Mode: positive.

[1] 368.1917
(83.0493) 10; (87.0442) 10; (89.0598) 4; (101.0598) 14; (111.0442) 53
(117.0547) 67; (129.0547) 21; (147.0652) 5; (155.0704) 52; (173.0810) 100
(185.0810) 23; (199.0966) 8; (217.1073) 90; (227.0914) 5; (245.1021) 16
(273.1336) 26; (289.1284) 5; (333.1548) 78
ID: Ion C15H30NO9+, likely [M+NH4]+ of C15H26O9; structure open. Likely class: Glycerolipids. Confidence 0.98. Elutes at 4.7 min.
Peak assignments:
- 83.0493 = C5H7O+
- 87.0442 = C4H7O2+
- 101.0598 = C5H9O2+
- 111.0442 = C6H7O2+
- 117.0547 = C5H9O3+
- 129.0547 = C6H9O3+
- 147.0652 = C6H11O4+
- 155.0704 = C8H11O3+
- 173.0810 = C8H13O4+ (loss of C7H17NO5)
- 185.0810 = C9H13O4+ (loss of C6H17NO5)
- 199.0966 = C10H15O4+ (loss of C5H15NO5)
- 217.1073 = C10H17O5+ (loss of C5H13NO4)
- 273.1336 = C13H21O6+ (loss of C2H9NO3)
- 289.1284 = C13H21O7+ (loss of C2H9NO2)
- 333.1548 = C15H25O8+ (loss of H2O + NH3)

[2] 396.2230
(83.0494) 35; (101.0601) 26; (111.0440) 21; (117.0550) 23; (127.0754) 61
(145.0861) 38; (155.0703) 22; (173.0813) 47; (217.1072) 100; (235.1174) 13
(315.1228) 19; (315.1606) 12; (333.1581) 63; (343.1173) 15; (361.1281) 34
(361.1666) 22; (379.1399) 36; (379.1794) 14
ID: Ion C17H34NO9+, likely [M+NH4]+ of C17H30O9; structure open. Confidence 0.96. Elutes at 4.7 min.
Peak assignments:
- 83.0494 = C5H7O+
- 101.0601 = C5H9O2+
- 111.0440 = C6H7O2+
- 117.0550 = C5H9O3+
- 127.0754 = C7H11O2+
- 145.0861 = C7H13O3+
- 155.0703 = C8H11O3+
- 173.0813 = C8H13O4+
- 217.1072 = C10H17O5+ (loss of C7H17NO4)
- 235.1174 = C10H19O6+ (loss of C7H15NO3)

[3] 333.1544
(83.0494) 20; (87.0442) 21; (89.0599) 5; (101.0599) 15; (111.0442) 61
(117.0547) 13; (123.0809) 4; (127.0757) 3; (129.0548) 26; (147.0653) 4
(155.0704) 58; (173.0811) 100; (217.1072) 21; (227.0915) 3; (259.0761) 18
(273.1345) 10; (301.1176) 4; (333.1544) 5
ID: Best ion formula, uncertain: C15H25O8+. Confidence 0.78. Possibly an in-source product of scan 1. Elutes at 4.7 min.
Peak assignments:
- 83.0494 = C5H7O+
- 87.0442 = C4H7O2+
- 89.0599 = C4H9O2+
- 101.0599 = C5H9O2+
- 111.0442 = C6H7O2+
- 117.0547 = C5H9O3+
- 129.0548 = C6H9O3+
- 147.0653 = C6H11O4+ (loss of C9H14O4)
- 155.0704 = C8H11O3+ (loss of C7H14O5)
- 173.0811 = C8H13O4+ (loss of C7H12O4)
- 217.1072 = C10H17O5+ (loss of C5H8O3)
- 273.1345 = C13H21O6+ (loss of C2H4O2)
- 333.1544 = C15H25O8+ (precursor)

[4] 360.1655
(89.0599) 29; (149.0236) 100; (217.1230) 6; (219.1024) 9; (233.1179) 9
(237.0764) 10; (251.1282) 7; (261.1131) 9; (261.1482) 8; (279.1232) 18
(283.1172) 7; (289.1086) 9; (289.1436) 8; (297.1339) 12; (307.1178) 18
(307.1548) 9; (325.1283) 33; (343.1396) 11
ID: Ion C16H26NO8+, likely [M+NH4]+ of C16H22O8; structure open. Likely class: Benzene and substituted derivatives. Confidence 0.98. Elutes at 5.0 min.
Candidates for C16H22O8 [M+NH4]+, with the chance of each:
- bis[2-(2-hydroxyethoxy)ethyl] benzene-1,2-dicarboxylate, O=C(OCCOCCO)c1ccccc1C(=O)OCCOCCO (0.16)
- something else (0.84)
Peak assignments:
- 89.0599 = C4H9O2+
- 149.0236 = C8H5O3+
- 217.1230 = C14H17O2+ (loss of C2H9NO6)
- 219.1024 = C13H15O3+ (loss of C3H11NO5)
- 233.1179 = C14H17O3+ (loss of C2H9NO5)
- 251.1282 = C14H19O4+ (loss of C2H7NO4)
- 261.1131 = C15H17O4+ (loss of CH9NO4)
- 279.1232 = C15H19O5+ (loss of CH7NO3)
- 283.1172 = C14H19O6+ (loss of C2H7NO2)
- 289.1086 = C16H17O5+ (loss of H9NO3)
- 297.1339 = C15H21O6+ (loss of CH5NO2)
- 307.1178 = C16H19O6+ (loss of 2 H2O + NH3)
- 325.1283 = C16H21O7+ (loss of H2O + NH3)
- 343.1396 = C16H23O8+ (loss of NH3)

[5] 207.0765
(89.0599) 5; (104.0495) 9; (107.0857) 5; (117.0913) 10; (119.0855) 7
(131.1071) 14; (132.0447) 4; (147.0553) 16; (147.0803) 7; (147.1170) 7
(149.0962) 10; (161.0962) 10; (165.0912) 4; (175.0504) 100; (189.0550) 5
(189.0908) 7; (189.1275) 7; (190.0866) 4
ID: The ion is C10H11N2O3+. May be an in-source fragment. Confidence 0.91. Elutes at 5.1 min.
Peak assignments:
- 104.0495 = C7H6N+ (loss of C3H5NO3)
- 107.0857 = C8H11+ (loss of C2N2O3)
- 119.0855 = C9H11+ (loss of CN2O3)
- 132.0447 = C8H6NO+ (loss of C2H5NO2)
- 147.0553 = C8H7N2O+ (loss of C2H4O2)
- 175.0504 = C9H7N2O2+ (loss of CH4O)

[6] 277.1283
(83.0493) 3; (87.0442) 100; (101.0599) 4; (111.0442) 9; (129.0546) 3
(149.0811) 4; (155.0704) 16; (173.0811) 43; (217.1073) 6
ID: Ion C12H21O7+, likely [M+H]+ of C12H20O7; structure open. Likely class: Carboxylic acids and derivatives. Confidence 0.98. Elutes at 5.2 min.
Candidates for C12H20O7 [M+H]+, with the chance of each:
- 6-[2-(2-acetyloxyethoxy)ethoxy]-6-oxohexanoic acid, CC(=O)OCCOCCOC(=O)CCCCC(=O)O (in silico) (0.19)
- something else (0.81)
Peak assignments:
- 87.0442 = C4H7O2+ (loss of C8H14O5)
- 111.0442 = C6H7O2+ (loss of C6H14O5)
- 155.0704 = C8H11O3+ (loss of C4H10O4)
- 173.0811 = C8H13O4+ (loss of C4H8O3)
- 217.1073 = C10H17O5+ (loss of C2H4O2)

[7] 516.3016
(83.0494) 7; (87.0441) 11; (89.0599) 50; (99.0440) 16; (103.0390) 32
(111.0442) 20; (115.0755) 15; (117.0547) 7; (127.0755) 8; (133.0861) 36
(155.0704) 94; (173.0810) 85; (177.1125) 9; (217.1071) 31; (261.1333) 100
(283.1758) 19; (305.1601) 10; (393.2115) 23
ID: Ion C22H46NO12+, likely [M+NH4]+ of C22H42O12; structure open. Confidence 0.93. Elutes at 5.2 min.
Candidates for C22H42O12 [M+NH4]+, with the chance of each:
- O=C(O)CCCCC(=O)OCCOCCOCCOCCOCCOCCOCCOCCO (0.30)
- something else (0.70)
Peak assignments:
- 83.0494 = C5H7O+
- 87.0441 = C4H7O2+
- 89.0599 = C4H9O2+
- 99.0440 = C5H7O2+
- 103.0390 = C4H7O3+
- 111.0442 = C6H7O2+
- 115.0755 = C6H11O2+
- 117.0547 = C5H9O3+
- 127.0755 = C7H11O2+
- 133.0861 = C6H13O3+
- 155.0704 = C8H11O3+
- 173.0810 = C8H13O4+
- 177.1125 = C8H17O4+
- 217.1071 = C10H17O5+
- 261.1333 = C12H21O6+
- 283.1758 = C12H27O7+

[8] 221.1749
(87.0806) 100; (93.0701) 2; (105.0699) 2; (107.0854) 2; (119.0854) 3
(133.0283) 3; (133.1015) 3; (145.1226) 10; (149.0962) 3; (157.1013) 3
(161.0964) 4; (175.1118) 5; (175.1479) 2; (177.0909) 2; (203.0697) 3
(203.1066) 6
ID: Ion C11H25O4+, likely [M+H]+ of C11H24O4; structure open. Likely class: Organooxygen compounds. Confidence 0.97. Elutes at 5.6 min.
Peak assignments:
- 87.0806 = C5H11O+ (loss of C6H14O3)
- 145.1226 = C8H17O2+ (loss of C3H8O2)

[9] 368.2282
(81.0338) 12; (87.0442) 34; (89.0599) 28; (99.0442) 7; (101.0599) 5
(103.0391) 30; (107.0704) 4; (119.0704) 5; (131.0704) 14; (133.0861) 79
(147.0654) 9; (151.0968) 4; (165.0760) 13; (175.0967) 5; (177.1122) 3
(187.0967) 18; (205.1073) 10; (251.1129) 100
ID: Ion C16H34NO8+, likely [M+NH4]+ of C16H30O8; structure open. Confidence 0.98. Elutes at 5.8 min.
Peak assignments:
- 81.0338 = C5H5O+
- 87.0442 = C4H7O2+
- 89.0599 = C4H9O2+
- 99.0442 = C5H7O2+
- 101.0599 = C5H9O2+
- 103.0391 = C4H7O3+
- 119.0704 = C5H11O3+
- 131.0704 = C6H11O3+
- 133.0861 = C6H13O3+
- 147.0654 = C6H11O4+
- 151.0968 = C6H15O4+
- 165.0760 = C6H13O5+
- 175.0967 = C8H15O4+ (loss of C8H19NO4)
- 187.0967 = C9H15O4+ (loss of C7H19NO4)
- 205.1073 = C9H17O5+ (loss of C7H17NO3)
- 251.1129 = C10H19O7+ (loss of C6H15NO)

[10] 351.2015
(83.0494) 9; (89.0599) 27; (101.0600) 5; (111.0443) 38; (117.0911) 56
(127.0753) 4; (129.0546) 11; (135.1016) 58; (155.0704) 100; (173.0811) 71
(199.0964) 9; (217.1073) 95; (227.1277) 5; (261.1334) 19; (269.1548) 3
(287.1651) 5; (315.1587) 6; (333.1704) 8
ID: Ion C16H31O8+, likely [M+H]+ of C16H30O8; structure open. Likely class: Fatty Acyls. Confidence 0.99. Elutes at 5.9 min.
Peak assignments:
- 83.0494 = C5H7O+
- 89.0599 = C4H9O2+
- 101.0600 = C5H9O2+
- 111.0443 = C6H7O2+
- 117.0911 = C6H13O2+
- 129.0546 = C6H9O3+
- 135.1016 = C6H15O3+
- 155.0704 = C8H11O3+ (loss of C8H20O5)
- 173.0811 = C8H13O4+ (loss of C8H18O4)
- 217.1073 = C10H17O5+ (loss of C6H14O3)
- 261.1334 = C12H21O6+ (loss of C4H10O2)

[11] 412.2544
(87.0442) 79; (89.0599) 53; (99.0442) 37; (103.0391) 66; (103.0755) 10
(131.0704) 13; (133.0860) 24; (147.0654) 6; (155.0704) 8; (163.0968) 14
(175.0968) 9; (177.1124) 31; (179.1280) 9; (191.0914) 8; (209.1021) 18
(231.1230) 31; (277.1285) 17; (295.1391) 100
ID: Ion C18H38NO9+, likely [M+NH4]+ of C18H34O9; structure open. Likely class: Carboxylic acids and derivatives. Confidence 0.98. Elutes at 6.0 min.
Peak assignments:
- 87.0442 = C4H7O2+
- 89.0599 = C4H9O2+
- 99.0442 = C5H7O2+
- 103.0391 = C4H7O3+
- 103.0755 = C5H11O2+
- 131.0704 = C6H11O3+
- 133.0860 = C6H13O3+
- 147.0654 = C6H11O4+
- 155.0704 = C8H11O3+
- 163.0968 = C7H15O4+
- 175.0968 = C8H15O4+
- 177.1124 = C8H17O4+
- 179.1280 = C8H19O4+
- 191.0914 = C8H15O5+
- 209.1021 = C8H17O6+
- 295.1391 = C12H23O8+ (loss of C6H15NO)

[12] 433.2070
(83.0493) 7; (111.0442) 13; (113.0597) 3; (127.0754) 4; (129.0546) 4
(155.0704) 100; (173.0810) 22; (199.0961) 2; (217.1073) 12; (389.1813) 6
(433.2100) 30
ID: The ion is C20H33O10+. Likely class: Carboxylic acids and derivatives. Confidence 0.94. Elutes at 6.1 min.
Peak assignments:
- 83.0493 = C5H7O+
- 111.0442 = C6H7O2+
- 127.0754 = C7H11O2+
- 129.0546 = C6H9O3+
- 155.0704 = C8H11O3+
- 173.0810 = C8H13O4+
- 217.1073 = C10H17O5+
- 389.1813 = C18H29O9+ (loss of C2H4O)
- 433.2100 = C20H33O10+ (precursor)

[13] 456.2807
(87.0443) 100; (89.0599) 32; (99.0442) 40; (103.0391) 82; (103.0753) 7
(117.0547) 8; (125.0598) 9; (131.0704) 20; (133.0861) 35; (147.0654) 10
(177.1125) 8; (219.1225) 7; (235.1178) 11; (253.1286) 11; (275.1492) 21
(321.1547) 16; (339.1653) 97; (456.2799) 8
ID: Ion C20H42NO10+, likely [M+NH4]+ of C20H38O10; structure open. Confidence 0.96. Elutes at 6.2 min.
Peak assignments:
- 87.0443 = C4H7O2+
- 89.0599 = C4H9O2+
- 99.0442 = C5H7O2+
- 103.0391 = C4H7O3+
- 103.0753 = C5H11O2+
- 117.0547 = C5H9O3+
- 125.0598 = C7H9O2+
- 131.0704 = C6H11O3+
- 133.0861 = C6H13O3+
- 147.0654 = C6H11O4+
- 177.1125 = C8H17O4+
- 219.1225 = C10H19O5+
- 235.1178 = C10H19O6+
- 253.1286 = C10H21O7+
- 339.1653 = C14H27O9+ (loss of C6H15NO)
- 456.2799 = C20H42NO10+ (precursor)

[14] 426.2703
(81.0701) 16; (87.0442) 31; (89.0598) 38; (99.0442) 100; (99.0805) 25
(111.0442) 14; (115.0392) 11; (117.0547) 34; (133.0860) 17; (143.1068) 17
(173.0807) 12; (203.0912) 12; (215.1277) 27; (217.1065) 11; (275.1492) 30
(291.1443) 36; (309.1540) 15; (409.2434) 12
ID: Ion C19H40NO9+, likely [M+NH4]+ of C19H36O9; structure open. Confidence 0.96. Elutes at 6.3 min.
Peak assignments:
- 81.0701 = C6H9+
- 87.0442 = C4H7O2+
- 89.0598 = C4H9O2+
- 99.0442 = C5H7O2+
- 99.0805 = C6H11O+
- 111.0442 = C6H7O2+
- 115.0392 = C5H7O3+
- 117.0547 = C5H9O3+
- 133.0860 = C6H13O3+
- 143.1068 = C8H15O2+
- 173.0807 = C8H13O4+
- 203.0912 = C9H15O5+
- 215.1277 = C11H19O4+
- 217.1065 = C10H17O5+
- 309.1540 = C13H25O8+ (loss of C6H15NO)
- 409.2434 = C19H37O9+ (loss of NH3)

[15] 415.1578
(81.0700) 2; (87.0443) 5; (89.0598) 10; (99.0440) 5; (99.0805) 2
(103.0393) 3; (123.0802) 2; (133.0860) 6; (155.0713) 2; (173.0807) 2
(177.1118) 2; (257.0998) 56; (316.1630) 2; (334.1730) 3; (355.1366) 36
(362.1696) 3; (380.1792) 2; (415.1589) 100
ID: Ion C17H28NaO10+, likely [M+Na]+ of C17H28O10; structure open. Another ion of the same compound would help confirm this. Confidence 0.92. Elutes at 6.3 min.
Peak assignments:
- 87.0443 = C4H7O2+
- 89.0598 = C4H9O2+
- 99.0440 = C5H7O2+
- 103.0393 = C4H7O3+
- 133.0860 = C6H13O3+
- 257.0998 = C10H18NaO6+ (loss of C7H10O4)
- 355.1366 = C15H24NaO8+ (loss of C2H4O2)
- 415.1589 = C17H28NaO10+ (precursor)

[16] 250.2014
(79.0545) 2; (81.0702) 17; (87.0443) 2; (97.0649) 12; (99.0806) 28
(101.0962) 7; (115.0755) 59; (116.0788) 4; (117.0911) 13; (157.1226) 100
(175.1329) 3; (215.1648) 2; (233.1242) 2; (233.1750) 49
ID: Ion C12H28NO4+, likely [M+NH4]+ of C12H24O4; structure open. Confidence 0.97. Elutes at 6.4 min.
Peak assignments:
- 81.0702 = C6H9+ (loss of C6H19NO4)
- 97.0649 = C6H9O+ (loss of C6H19NO3)
- 99.0806 = C6H11O+ (loss of C6H17NO3)
- 101.0962 = C6H13O+ (loss of C6H15NO3)
- 115.0755 = C6H11O2+ (loss of C6H17NO2)
- 117.0911 = C6H13O2+ (loss of C6H15NO2)
- 157.1226 = C9H17O2+ (loss of C3H11NO2)
- 233.1750 = C12H25O4+ (loss of NH3)

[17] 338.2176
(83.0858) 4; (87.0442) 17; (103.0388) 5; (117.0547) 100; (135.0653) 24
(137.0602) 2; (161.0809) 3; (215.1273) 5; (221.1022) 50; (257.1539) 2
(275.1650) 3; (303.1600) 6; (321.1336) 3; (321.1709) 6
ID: Ion C15H32NO7+, likely [M+NH4]+ of C15H28O7; structure open. Likely class: Carboxylic acids and derivatives. Confidence 0.99. Elutes at 6.8 min.
Peak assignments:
- 83.0858 = C6H11+
- 87.0442 = C4H7O2+
- 103.0388 = C4H7O3+
- 117.0547 = C5H9O3+
- 135.0653 = C5H11O4+
- 221.1022 = C9H17O6+ (loss of C6H15NO)

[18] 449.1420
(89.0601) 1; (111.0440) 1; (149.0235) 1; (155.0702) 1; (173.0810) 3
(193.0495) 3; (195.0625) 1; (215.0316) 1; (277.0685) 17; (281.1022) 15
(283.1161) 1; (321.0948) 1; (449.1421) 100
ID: Ion C20H26NaO10+, likely [M+Na]+ of C20H26O10; structure open. Likely class: Carboxylic acids and derivatives. Confidence 0.99. Elutes at 6.9 min.
Peak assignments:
- 149.0235 = C8H5O3+
- 155.0702 = C8H11O3+
- 173.0810 = C8H13O4+
- 193.0495 = C10H9O4+
- 195.0625 = C8H12NaO4+
- 215.0316 = C10H8NaO4+
- 277.0685 = C12H14NaO6+ (loss of C8H12O4)
- 281.1022 = C14H17O6+ (loss of C6H9NaO4)
- 283.1161 = C12H20NaO6+ (loss of C8H6O4)
- 321.0948 = C14H18NaO7+ (loss of C6H8O3)
- 449.1421 = C20H26NaO10+ (precursor)

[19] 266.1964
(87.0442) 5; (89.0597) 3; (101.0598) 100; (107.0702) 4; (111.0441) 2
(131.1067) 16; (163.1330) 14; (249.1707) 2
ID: Ion C12H28NO5+, likely [M+NH4]+ of C12H24O5; structure open. Confidence 0.98. Elutes at 6.9 min.
Peak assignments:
- 87.0442 = C4H7O2+ (loss of C8H21NO3)
- 101.0598 = C5H9O2+ (loss of C7H19NO3)
- 131.1067 = C7H15O2+ (loss of C5H13NO3)
- 163.1330 = C8H19O3+ (loss of C4H9NO2)

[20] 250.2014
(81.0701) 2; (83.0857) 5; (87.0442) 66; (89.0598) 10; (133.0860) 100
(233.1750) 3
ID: The ion is C12H28NO4+. Confidence 0.92. Elutes at 7.1 min.
Candidates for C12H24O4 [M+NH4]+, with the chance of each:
- 2,2,3,3-tetramethyl-1,4,7,10-tetraoxacyclododecane, CC1(C)OCCOCCOCCOC1(C)C (0.13)
- 2-[2-(2-hex-1-enoxyethoxy)ethoxy]ethanol, CCCCC=COCCOCCOCCO (0.03)
- something else (0.84)
Peak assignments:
- 83.0857 = C6H11+ (loss of C6H17NO4)
- 87.0442 = C4H7O2+ (loss of C8H21NO2)
- 89.0598 = C4H9O2+ (loss of C8H19NO2)
- 133.0860 = C6H13O3+ (loss of C6H15NO)

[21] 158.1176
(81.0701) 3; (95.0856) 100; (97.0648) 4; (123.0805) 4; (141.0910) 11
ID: The ion is C8H16NO2+. Confidence 1.00. Elutes at 7.2 min.
Peak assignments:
- 95.0856 = C7H11+ (loss of CH5NO2)
- 141.0910 = C8H13O2+ (loss of NH3)

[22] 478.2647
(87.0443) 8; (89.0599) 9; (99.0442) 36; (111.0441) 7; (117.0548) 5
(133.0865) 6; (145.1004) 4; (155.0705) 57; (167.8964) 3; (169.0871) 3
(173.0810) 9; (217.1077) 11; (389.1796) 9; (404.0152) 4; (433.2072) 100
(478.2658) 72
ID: Precursor ion composition C22H40NO10+; no structure assigned. Elutes at 7.6 min.
Peak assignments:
- 87.0443 = C4H7O2+
- 89.0599 = C4H9O2+
- 99.0442 = C5H7O2+
- 111.0441 = C6H7O2+
- 117.0548 = C5H9O3+
- 133.0865 = C6H13O3+
- 155.0705 = C8H11O3+
- 173.0810 = C8H13O4+
- 217.1077 = C10H17O5+
- 389.1796 = C18H29O9+ (loss of C4H11NO)
- 433.2072 = C20H33O10+ (loss of C2H7N)
- 478.2658 = C22H40NO10+ (precursor)

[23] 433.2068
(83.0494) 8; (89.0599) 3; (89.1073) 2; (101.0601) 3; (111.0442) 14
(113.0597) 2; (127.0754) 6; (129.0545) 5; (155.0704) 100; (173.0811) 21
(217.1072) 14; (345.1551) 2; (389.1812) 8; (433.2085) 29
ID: The ion is C20H33O10+. Likely class: Carboxylic acids and derivatives. Confidence 0.94. Elutes at 7.6 min.
Peak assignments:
- 83.0494 = C5H7O+
- 111.0442 = C6H7O2+
- 127.0754 = C7H11O2+
- 129.0545 = C6H9O3+
- 155.0704 = C8H11O3+
- 173.0811 = C8H13O4+
- 217.1072 = C10H17O5+
- 389.1812 = C18H29O9+ (loss of C2H4O)
- 433.2085 = C20H33O10+ (precursor)

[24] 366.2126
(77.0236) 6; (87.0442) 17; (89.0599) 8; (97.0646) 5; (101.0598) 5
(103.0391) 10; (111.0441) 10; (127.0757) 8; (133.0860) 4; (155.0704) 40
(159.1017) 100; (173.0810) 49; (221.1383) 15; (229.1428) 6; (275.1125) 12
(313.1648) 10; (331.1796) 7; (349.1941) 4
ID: Ion C16H32NO8+, likely [M+NH4]+ of C16H28O8; structure open. Likely class: Carboxylic acids and derivatives. Confidence 1.00. Elutes at 7.8 min.
Peak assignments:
- 77.0236 = C2H5O3+
- 87.0442 = C4H7O2+
- 89.0599 = C4H9O2+
- 97.0646 = C6H9O+
- 101.0598 = C5H9O2+
- 103.0391 = C4H7O3+
- 111.0441 = C6H7O2+
- 127.0757 = C7H11O2+
- 133.0860 = C6H13O3+
- 155.0704 = C8H11O3+
- 159.1017 = C8H15O3+
- 173.0810 = C8H13O4+ (loss of C8H19NO4)
- 221.1383 = C10H21O5+ (loss of C6H11NO3)
- 229.1428 = C12H21O4+ (loss of C4H11NO4)
- 313.1648 = C16H25O6+ (loss of 2 H2O + NH3)

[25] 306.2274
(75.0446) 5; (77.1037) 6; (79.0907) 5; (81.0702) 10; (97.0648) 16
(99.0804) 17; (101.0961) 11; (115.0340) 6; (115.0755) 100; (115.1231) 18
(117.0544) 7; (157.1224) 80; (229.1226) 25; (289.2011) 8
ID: Ion C15H32NO5+, likely [M+NH4]+ of C15H28O5; structure open. Confidence 0.91. Elutes at 7.9 min.
Candidates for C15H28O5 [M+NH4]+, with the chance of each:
- C=CCOCC(C)OCC(C)OCC(C)OCC1CO1 (in silico) (0.09)
- C=CCOC(C)COC(C)COC(C)COCC1CO1 (0.04)
- something else (0.87)
Peak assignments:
- 75.0446 = C3H7O2+
- 81.0702 = C6H9+
- 97.0648 = C6H9O+
- 99.0804 = C6H11O+
- 101.0961 = C6H13O+
- 115.0755 = C6H11O2+ (loss of C9H21NO3)
- 117.0544 = C5H9O3+ (loss of C10H23NO2)
- 157.1224 = C9H17O2+ (loss of C6H15NO3)
- 289.2011 = C15H29O5+ (loss of NH3)

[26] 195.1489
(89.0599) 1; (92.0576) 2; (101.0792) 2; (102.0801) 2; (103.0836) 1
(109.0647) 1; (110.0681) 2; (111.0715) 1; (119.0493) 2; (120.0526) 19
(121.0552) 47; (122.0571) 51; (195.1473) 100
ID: Unknown. Elutes at 8.0 min.

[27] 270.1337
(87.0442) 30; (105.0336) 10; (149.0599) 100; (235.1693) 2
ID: Ion C13H20NO5+, likely [M+NH4]+ of C13H16O5; structure open. Likely class: Benzene and substituted derivatives. Confidence 0.99. Elutes at 8.0 min.
Peak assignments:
- 87.0442 = C4H7O2+ (loss of C9H13NO3)
- 105.0336 = C7H5O+ (loss of C6H15NO4)
- 149.0599 = C9H9O2+ (loss of C4H11NO3)

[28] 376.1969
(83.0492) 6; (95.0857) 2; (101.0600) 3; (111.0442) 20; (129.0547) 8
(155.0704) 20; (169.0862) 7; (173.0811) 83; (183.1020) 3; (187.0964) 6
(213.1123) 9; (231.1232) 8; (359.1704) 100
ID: Ion C17H30NO8+, likely [M+NH4]+ of C17H26O8; structure open. Confidence 0.99. Elutes at 8.5 min.
Peak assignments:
- 83.0492 = C5H7O+
- 111.0442 = C6H7O2+
- 129.0547 = C6H9O3+
- 155.0704 = C8H11O3+
- 169.0862 = C9H13O3+
- 173.0811 = C8H13O4+
- 187.0964 = C9H15O4+ (loss of C8H15NO4)
- 213.1123 = C11H17O4+ (loss of C6H13NO4)
- 231.1232 = C11H19O5+ (loss of C6H11NO3)
- 359.1704 = C17H27O8+ (loss of NH3)

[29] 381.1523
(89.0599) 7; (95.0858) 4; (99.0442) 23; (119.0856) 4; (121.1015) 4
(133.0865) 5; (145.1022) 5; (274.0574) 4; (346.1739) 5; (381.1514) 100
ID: Ion C17H26NaO8+, likely [M+Na]+ of C17H26O8; structure open. Another ion of the same compound would help confirm this. Confidence 0.92. Elutes at 8.5 min.
Peak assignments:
- 89.0599 = C4H9O2+
- 95.0858 = C7H11+
- 99.0442 = C5H7O2+
- 119.0856 = C9H11+
- 121.1015 = C9H13+
- 133.0865 = C6H13O3+
- 145.1022 = C11H13+
- 381.1514 = C17H26NaO8+ (precursor)

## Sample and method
Source given for the study: environmental samples
Instrument: Q Exactive
Study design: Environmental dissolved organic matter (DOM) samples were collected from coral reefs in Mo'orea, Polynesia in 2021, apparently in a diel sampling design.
Material: reef water dissolved organic matter
Setting: coral reef
Project: Moorea2021 Diel PearlJam Recharge
Accession: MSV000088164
